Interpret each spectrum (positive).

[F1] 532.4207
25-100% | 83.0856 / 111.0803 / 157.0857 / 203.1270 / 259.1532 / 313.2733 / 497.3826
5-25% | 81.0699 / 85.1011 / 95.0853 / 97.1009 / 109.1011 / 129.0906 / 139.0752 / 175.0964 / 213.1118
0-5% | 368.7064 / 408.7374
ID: Composition C29H58NO7+; not identified further. Class: Glycerolipids. (p = 1.00). RT 498 s.
Assigned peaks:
81.0699 C6H9+
83.0856 C6H11+
85.1011 C6H13+
95.0853 C7H11+
97.1009 C7H13+
109.1011 C8H13+
111.0803 C7H11O+
129.0906 C7H13O2+
139.0752 C8H11O2+
157.0857 C8H13O3+
175.0964 C8H15O4+
203.1270 C10H19O4+
213.1118 C11H17O4+
259.1532 C13H23O5+
313.2733 C19H37O3+
497.3826 C29H53O6+ loss of H2O + NH3

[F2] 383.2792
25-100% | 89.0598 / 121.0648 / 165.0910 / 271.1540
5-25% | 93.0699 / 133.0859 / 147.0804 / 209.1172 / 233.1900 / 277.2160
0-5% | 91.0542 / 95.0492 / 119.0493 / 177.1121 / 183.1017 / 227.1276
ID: Composition C22H39O5+; not identified further. Class: Benzene and substituted derivatives. (p = 1.00). RT 362 s.
Assigned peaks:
93.0699 C7H9+
121.0648 C8H9O+
147.0804 C10H11O+
165.0910 C10H13O2+
209.1172 C12H17O3+
233.1900 C16H25O+
271.1540 C14H23O5+
277.2160 C18H29O2+

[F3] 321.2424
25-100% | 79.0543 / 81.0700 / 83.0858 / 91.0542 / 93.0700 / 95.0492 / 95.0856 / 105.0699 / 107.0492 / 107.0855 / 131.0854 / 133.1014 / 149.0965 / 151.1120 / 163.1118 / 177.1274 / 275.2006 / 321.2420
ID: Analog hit: FA 18:4;O | [M+H]+ | delta +28.0313 | +C2H4. Ion C20H33O3+, neutral C20H32O3. Suggests C2H4 more (chain two carbons longer, or two methyls). The formula is firmer than the structure. RT 359 s.
Assigned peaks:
79.0543 C6H7+
81.0700 C6H9+
83.0858 C6H11+
91.0542 C7H7+
93.0700 C7H9+
95.0492 C6H7O+
95.0856 C7H11+
105.0699 C8H9+
107.0492 C7H7O+
107.0855 C8H11+
131.0854 C10H11+
133.1014 C10H13+
149.0965 C10H13O+
151.1120 C10H15O+
163.1118 C11H15O+
177.1274 C12H17O+
275.2006 C18H27O2+ loss of C2H6O
321.2420 C20H33O3+ precursor

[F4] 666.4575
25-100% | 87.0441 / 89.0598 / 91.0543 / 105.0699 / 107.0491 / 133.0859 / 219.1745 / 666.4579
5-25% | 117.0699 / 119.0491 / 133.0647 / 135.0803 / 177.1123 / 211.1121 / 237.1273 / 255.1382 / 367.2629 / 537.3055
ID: Ion formula probably C37H64NO9+. (p = 0.54). RT 435 s.
Assigned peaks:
87.0441 C4H7O2+
91.0543 C7H7+
105.0699 C8H9+
107.0491 C7H7O+
117.0699 C9H9+
119.0491 C8H7O+
133.0647 C9H9O+
211.1121 C15H15O+
219.1745 C15H23O+
237.1273 C17H17O+
255.1382 C17H19O2+
537.3055 C29H45O9+
666.4579 C37H64NO9+ precursor

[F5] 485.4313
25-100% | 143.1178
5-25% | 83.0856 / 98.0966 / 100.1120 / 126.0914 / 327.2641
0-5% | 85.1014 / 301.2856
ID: Composition C28H57N2O4+; not identified further. Class: Carboxylic acids and derivatives. (p = 1.00). RT 509 s.
Assigned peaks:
83.0856 C6H11+
98.0966 C6H12N+
100.1120 C6H14N+
126.0914 C7H12NO+
143.1178 C7H15N2O+
301.2856 C17H37N2O2+
327.2641 C18H35N2O3+

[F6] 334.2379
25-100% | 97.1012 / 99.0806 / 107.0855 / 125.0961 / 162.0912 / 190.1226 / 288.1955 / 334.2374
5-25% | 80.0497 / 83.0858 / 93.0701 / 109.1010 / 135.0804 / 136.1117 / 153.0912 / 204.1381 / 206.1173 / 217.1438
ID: Ion C20H32NO3+, likely [M+H]+ of C20H31NO3; structure open. (p = 0.96). RT 409 s.
Assigned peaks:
80.0497 C5H6N+
83.0858 C6H11+
93.0701 C7H9+
97.1012 C7H13+
99.0806 C6H11O+
107.0855 C8H11+
109.1010 C8H13+
136.1117 C9H14N+
153.0912 C9H13O2+
162.0912 C10H12NO+
190.1226 C12H16NO+
204.1381 C13H18NO+
206.1173 C12H16NO2+
288.1955 C18H26NO2+ loss of C2H6O
334.2374 C20H32NO3+ precursor

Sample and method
Organism listed for the study: Homo sapiens
Acquired on: Q Exactive
Preparation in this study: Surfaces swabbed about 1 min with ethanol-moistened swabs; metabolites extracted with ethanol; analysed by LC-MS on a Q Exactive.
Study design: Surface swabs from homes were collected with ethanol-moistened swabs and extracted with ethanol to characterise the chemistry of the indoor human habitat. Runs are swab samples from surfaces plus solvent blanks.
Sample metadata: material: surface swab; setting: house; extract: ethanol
Dataset: Homechem LCMS data
Tags: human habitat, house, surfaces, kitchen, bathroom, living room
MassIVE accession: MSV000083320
